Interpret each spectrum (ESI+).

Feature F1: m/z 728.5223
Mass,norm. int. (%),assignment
146.984,5,C4H4O4P+
184.074,100,
185.071,4,
523.473,7,C33H63O4+
726.509,4,
728.529,15,C40H75NO8P+ precursor
Result: Likely formula C40H74NO8P ([M+H]+, ion C40H75NO8P+). Likely class: Glycerophospholipids. RT 11.2 min.

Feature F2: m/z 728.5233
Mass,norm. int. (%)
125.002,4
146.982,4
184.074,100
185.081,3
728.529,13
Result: Likely formula C40H74NO8P ([M+H]+, ion C40H75NO8P+). Likely class: Glycerophospholipids. RT 11.2 min.

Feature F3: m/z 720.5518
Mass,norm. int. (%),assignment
125.000,4,
184.073,100,
185.075,8,
577.519,12,C37H69O4+
578.516,9,C36H68NO4+
718.543,6,
720.550,34,
Result: Lipid: PC 31:0 (C39H78NO8P, [M+H]+). RT 11.4 min.

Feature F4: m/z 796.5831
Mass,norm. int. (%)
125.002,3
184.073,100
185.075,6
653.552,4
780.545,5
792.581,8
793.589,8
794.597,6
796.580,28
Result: Composition C45H83NO8P+; not identified further. Likely class: Glycerophospholipids. RT 11.4 min.

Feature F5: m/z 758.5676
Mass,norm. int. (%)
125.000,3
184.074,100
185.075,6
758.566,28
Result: [M+H]+ of PC 34:2, C42H80NO8P. RT 11.4 min.

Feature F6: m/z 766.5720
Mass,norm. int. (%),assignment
125.000,5,
184.073,100,
185.077,15,
341.295,4,
627.532,14,
628.541,4,C37H75NO4P+
766.568,32,C44H81NO7P+ precursor
Result: [M+H]+ of PC O-36:5, C44H80NO7P (rule-based lipid annotation). Sum composition; the individual chains are not resolved. RT 11.4 min.

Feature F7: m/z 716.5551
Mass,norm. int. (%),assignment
125.001,6,
184.073,100,
185.076,4,
247.243,4,
308.293,3,
577.518,13,C37H69O4+
578.523,5,
579.515,3,
716.558,17,C40H79NO7P+ precursor
Result: Level 3: PC O-32:2 | C40H78NO7P | [M+H]+. RT 11.4 min.

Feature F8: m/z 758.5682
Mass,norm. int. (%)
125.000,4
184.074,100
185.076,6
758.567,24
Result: [M+H]+ of PC 34:2, C42H80NO8P. RT 11.4 min.

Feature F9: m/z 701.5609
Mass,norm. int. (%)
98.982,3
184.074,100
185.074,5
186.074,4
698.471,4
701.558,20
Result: Lipid: SM 34:2;O2 (C39H77N2O6P, [M+H]+). RT 11.4 min.

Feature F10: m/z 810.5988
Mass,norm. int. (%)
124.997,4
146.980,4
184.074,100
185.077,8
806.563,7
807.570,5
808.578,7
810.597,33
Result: Likely formula C46H84NO8P ([M+H]+, ion C46H85NO8P+). Likely class: Glycerophospholipids. RT 11.5 min.

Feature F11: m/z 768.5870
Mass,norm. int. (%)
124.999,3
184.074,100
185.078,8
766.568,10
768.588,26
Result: ether phosphatidylcholine; PC O-36:4; C44H82NO7P; [M+H]+. Only the total of carbons and double bonds is known. RT 11.5 min.

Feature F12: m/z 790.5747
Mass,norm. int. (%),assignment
125.000,12,
146.984,6,C4H4O4P+
184.075,100,
185.076,16,
186.077,9,
586.531,6,
603.534,15,
604.540,11,
605.547,24,
607.510,9,
731.503,15,C41H73NaO7P+ loss of C3H9N
732.498,5,C40H72NNaO7P+ loss of C4H10
786.594,31,
787.600,8,
788.542,10,
790.581,46,C44H82NNaO7P+ precursor
Result: Composition C44H82NNaO7P+; not identified further. Likely class: Glycerophospholipids. Another ion of the same compound would help confirm this. RT 11.6 min.

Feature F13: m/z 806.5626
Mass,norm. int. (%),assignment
146.983,13,
184.072,100,
185.074,7,
311.257,4,C19H35O3+
623.493,5,
804.550,6,
806.563,20,C46H81NO8P+ precursor
Result: Likely formula C46H80NO8P ([M+H]+, ion C46H81NO8P+). Likely class: Glycerophospholipids. RT 11.7 min.

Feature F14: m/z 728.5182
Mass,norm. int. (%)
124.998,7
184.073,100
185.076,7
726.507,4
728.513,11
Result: Likely formula C40H74NO8P ([M+H]+, ion C40H75NO8P+). Likely class: Glycerophospholipids. RT 11.7 min.

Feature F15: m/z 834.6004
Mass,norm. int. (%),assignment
184.073,100,
185.080,7,
337.274,14,C21H37O3+
361.275,33,C23H37O3+
362.270,10,C22H36NO3+
385.275,10,
831.583,6,
832.584,9,
834.604,41,C48H85NO8P+ precursor
Result: PC 40:6, C48H84NO8P, [M+H]+; phosphatidylcholine by its class-specific fragments. Only the total of carbons and double bonds is known. RT 11.8 min.

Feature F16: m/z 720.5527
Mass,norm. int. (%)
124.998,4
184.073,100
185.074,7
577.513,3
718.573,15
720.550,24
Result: PC 31:0, C39H78NO8P, [M+H]+; phosphatidylcholine by its class-specific fragments. Only the total of carbons and double bonds is known. RT 11.9 min.

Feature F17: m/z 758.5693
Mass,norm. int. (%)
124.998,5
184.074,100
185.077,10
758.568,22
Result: phosphatidylcholine; PC 34:2; C42H80NO8P; [M+H]+. RT 11.9 min.

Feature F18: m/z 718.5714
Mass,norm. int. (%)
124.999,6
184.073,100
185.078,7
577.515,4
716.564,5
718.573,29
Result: Lipid: PC O-32:1 (C40H80NO7P, [M+H]+). RT 11.9 min.

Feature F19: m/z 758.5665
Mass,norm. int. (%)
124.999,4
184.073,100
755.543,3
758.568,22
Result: PC 34:2, C42H80NO8P, [M+H]+; phosphatidylcholine by its class-specific fragments. Only the total of carbons and double bonds is known. RT 11.9 min.

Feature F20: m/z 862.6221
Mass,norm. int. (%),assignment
184.075,6,
252.267,20,C17H34N+
253.262,4,
264.267,100,C18H34N+
265.269,30,
282.278,19,C18H36NO+
283.275,7,
361.266,4,
490.500,8,C33H64NO+
502.494,4,
520.506,47,C34H66NO2+
521.508,22,
522.511,7,
538.517,28,C34H68NO3+
539.525,7,
844.608,25,
845.615,14,
846.618,5,
862.622,7,C46H88NO13+ precursor
Result: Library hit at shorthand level: Hex2Cer 18:1;O2/16:0 | C46H87NO13 | [M+H]+. Compound class: dihexosylceramide. RT 11.9 min.

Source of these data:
Organism: Homo sapiens
MS platform: maXis
Extract: ethyl acetate:methanol:water 2:2:1
Material: lung tissue
Clinical group: cystic fibrosis
Project: Cystic Fibrosis Human lung tissue
